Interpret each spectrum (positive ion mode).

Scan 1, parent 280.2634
81.070 88 C6H9+
83.086 47 C6H11+
95.086 100 C7H11+
97.101 37 C7H13+
109.101 67 C8H13+
123.117 34 C9H15+
133.101 33 C10H13+
245.226 63 C18H29+
263.237 59 C18H31O+
280.263 38 C18H34NO+ (precursor)
Assignment: The ion is C18H34NO+. Class: Fatty Acyls. (p = 0.99). tR 10.1 min.

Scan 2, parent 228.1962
81.070 41 C6H9+
83.086 38 C6H11+
95.086 100 C7H11+
97.101 29 C7H13+
109.101 62 C8H13+
119.086 18 C9H11+
133.101 21 C10H13+
147.117 13 C11H15+
175.148 76 C13H19+
193.159 35 C13H21O+
Assignment: The ion is C13H26NO2+. Class: Fatty Acyls. (p = 1.00). tR 8.2 min.

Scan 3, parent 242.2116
81.070 16 C6H9+
83.086 11 C6H11+
93.070 8 C7H9+
95.086 25 C7H11+
109.101 18 C8H13+
133.101 10 C10H13+
175.148 15 C13H19+
210.185 30 C13H24NO+
225.185 11 C14H25O2+
242.212 100 C14H28NO2+ (precursor)
Assignment: The ion is C14H28NO2+. (p = 1.00). tR 9.3 min.

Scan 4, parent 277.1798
89.060 5
147.044 76 C9H7O2+
165.055 100 C9H9O3+
203.107 23 C13H15O2+
221.118 47 C13H17O3+
259.169 5 C17H23O2+
Assignment: The ion is C17H25O3+. Class: Cinnamic acids and derivatives. (p = 1.00). tR 10.0 min.

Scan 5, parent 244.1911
81.070 8 C6H9+
83.086 9 C6H11+
93.070 7 C7H9+
107.086 6 C8H11+
149.133 28 C11H17+
159.117 6 C12H15+
166.159 25 C11H20N+
167.143 16 C11H19O+
184.170 5 C11H22NO+
212.165 100 C12H22NO2+
Assignment: Ion C13H26NO3+, likely [M+H]+ of C13H25NO3; structure open. Class: Fatty Acyls. (p = 1.00). tR 8.3 min.

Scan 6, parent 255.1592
95.086 5 C7H11+
109.101 20 C8H13+
125.096 4 C8H13O+
137.096 7 C9H13O+
139.075 14 C8H11O2+
149.133 12 C11H17+
151.148 10 C11H19+
167.143 9 C11H19O+
195.138 100 C12H19O2+
255.159 8 C14H23O4+ (precursor)
Assignment: The ion is C14H23O4+. (p = 0.99). tR 8.4 min.

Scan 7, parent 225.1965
83.086 6 C6H11+ (piece *C1CCCCC1)
100.112 41 C6H14N+ (piece *NC1CCCCC1)
101.950 1
143.118 8 C7H15N2O+ (piece *NC(=O)NC1CCCCC1)
160.987 1
165.091 1
225.196 100 C13H25N2O+ (precursor)
Assignment: [M+H]+ of C13H24N2O: Dicyclohexylurea, O=C(NC1CCCCC1)NC1CCCCC1. (p = 0.97). tR 8.5 min.
Candidates for C13H24N2O [M+H]+, with the chance of each: Dicyclohexylurea, O=C(NC1CCCCC1)NC1CCCCC1 (97%); other (3%)

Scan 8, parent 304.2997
80.050 6 C5H6N+
90.977 6
91.054 34 C7H7+
212.238 19 C14H30N+
304.300 100 C21H38N+ (precursor)
Assignment: Benzododecinium, CCCCCCCCCCCC[N+](C)(C)Cc1ccccc1 or a close isomer (C21H38N, [M]+). (p = 0.96). tR 10.1 min.
Candidates for C21H38N [M]+, with the chance of each: Benzododecinium, CCCCCCCCCCCC[N+](C)(C)Cc1ccccc1 (96%); other (4%)

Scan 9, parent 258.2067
81.070 10 C6H9+
83.086 7 C6H11+
95.086 9 C7H11+
107.086 8 C8H11+
121.101 7 C9H13+
163.148 23 C12H19+
173.133 9 C13H17+
180.175 27 C12H22N+
181.159 11 C12H21O+
226.181 100 C13H24NO2+
Assignment: Ion C14H28NO3+, likely [M+H]+ of C14H27NO3; structure open. Class: Fatty Acyls. (p = 0.99). tR 9.1 min.
Candidates for C14H27NO3 [M+H]+, with the chance of each: COC(=O)CCCCCCCCCCCC(N)=O (in silico) (9%); 14-amino-14-oxotetradecanoic acid, NC(=O)CCCCCCCCCCCCC(=O)O (in silico) (3%); other (88%)

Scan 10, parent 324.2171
95.049 37 C6H7O+
101.060 25 C5H9O2+
111.044 27 C6H7O2+
114.091 19 C6H12NO+
172.112 20 C12H14N+
190.123 31 C12H16NO+
260.201 34 C17H26NO+
288.196 20 C18H26NO2+
306.206 56 C18H28NO3+
324.217 100 C18H30NO4+ (precursor)
Assignment: The ion is C18H30NO4+. (p = 0.97). tR 8.5 min.

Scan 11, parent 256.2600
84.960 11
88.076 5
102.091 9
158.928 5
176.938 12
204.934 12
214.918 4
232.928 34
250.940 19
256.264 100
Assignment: Unassigned. tR 8.7 min.

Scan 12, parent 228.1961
81.070 35 C6H9+
83.086 34 C6H11+
95.086 100 C7H11+
97.101 26 C7H13+
109.101 63 C8H13+
119.086 19 C9H11+
133.101 24 C10H13+
151.148 13 C11H19+
175.148 77 C13H19+
193.159 34 C13H21O+
Assignment: The ion is C13H26NO2+. Class: Fatty Acyls. (p = 1.00). tR 9.4 min.

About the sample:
Source given for the study: environmental samples
Instrument: Q Exactive
Extract: solid-phase extraction (PPL)
Setting: coral reef, Moorea
Material: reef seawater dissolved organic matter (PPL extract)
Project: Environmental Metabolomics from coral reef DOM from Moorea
